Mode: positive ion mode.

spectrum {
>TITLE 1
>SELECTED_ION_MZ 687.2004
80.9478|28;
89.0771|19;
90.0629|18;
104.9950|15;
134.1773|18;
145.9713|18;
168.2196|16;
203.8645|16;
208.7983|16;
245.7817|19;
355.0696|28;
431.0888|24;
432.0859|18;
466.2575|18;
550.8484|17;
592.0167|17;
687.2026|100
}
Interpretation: No annotation. Elutes at 27.3 min. CE 21.

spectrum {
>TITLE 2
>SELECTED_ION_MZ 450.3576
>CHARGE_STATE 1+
60.0808|100 [C3H10N+];
149.0231|6 [C8H5O3+];
203.0858|4;
391.2835|6 [C24H39O4+ loss of C3H9N];
450.3579|14 [C27H48NO4+ precursor]
}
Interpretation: Composition C27H48NO4+; not identified further. Elutes at 27.3 min. CE 21.

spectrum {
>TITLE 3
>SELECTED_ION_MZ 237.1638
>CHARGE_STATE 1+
107.0856|2 [C8H11+];
131.0855|38 [C10H11+];
143.8943|1;
166.0040|1;
185.0650|1;
196.0238|1;
222.1404|5 [C17H18+•];
237.1636|100 [C18H21+ precursor]
}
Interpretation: Composition C18H21+; not identified further. Elutes at 27.3 min. CE 21.

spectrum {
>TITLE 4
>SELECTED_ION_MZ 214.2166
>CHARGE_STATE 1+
102.9559|2;
141.0008|5;
154.1591|32 [C10H20N+ loss of C3H8O];
158.0270|8;
214.2167|100 [C13H28NO+ precursor]
}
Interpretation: C13H28NO+; most likely C13H27NO as [M+H]+. No structure assigned. Elutes at 27.3 min. CE 21.

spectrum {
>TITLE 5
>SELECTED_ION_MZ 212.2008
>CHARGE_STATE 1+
49.0519|1;
55.0543|1 [C4H7+];
58.0652|1 [C3H8N+];
66.0251|1;
70.0652|2 [C4H8N+];
72.0807|2 [C4H10N+];
86.0964|3 [C5H12N+];
97.1007|1 [C7H13+];
112.1122|3 [C7H14N+];
126.1276|2 [C8H16N+ loss of C5H10O];
140.1433|18 [C9H18N+ loss of C4H8O];
152.1435|3 [C10H18N+ loss of C3H8O];
154.1591|5 [C10H20N+ loss of C3H6O];
170.1533|2 [C10H20NO+ loss of C3H6];
212.2008|100 [C13H26NO+ precursor]
}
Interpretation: Composition C13H26NO+; not identified further. Elutes at 27.3 min. CE 21.

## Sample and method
Organism: Homo sapiens; human cytomegalovirus
Mass spectrometer: Thermo Orbitrap Exploris 240
Preparation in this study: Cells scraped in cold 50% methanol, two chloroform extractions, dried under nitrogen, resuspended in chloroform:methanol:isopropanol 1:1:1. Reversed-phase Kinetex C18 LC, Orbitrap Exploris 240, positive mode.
Sample metadata: treatment: HCMV infection with phosphonoacetic acid; strain: primary human foreskin fibroblasts (HFF); material: cultured primary fibroblast cells; method: positive mode, reversed phase C18; time: 72 hours post infection; dose: 100 ug/mL
Dataset: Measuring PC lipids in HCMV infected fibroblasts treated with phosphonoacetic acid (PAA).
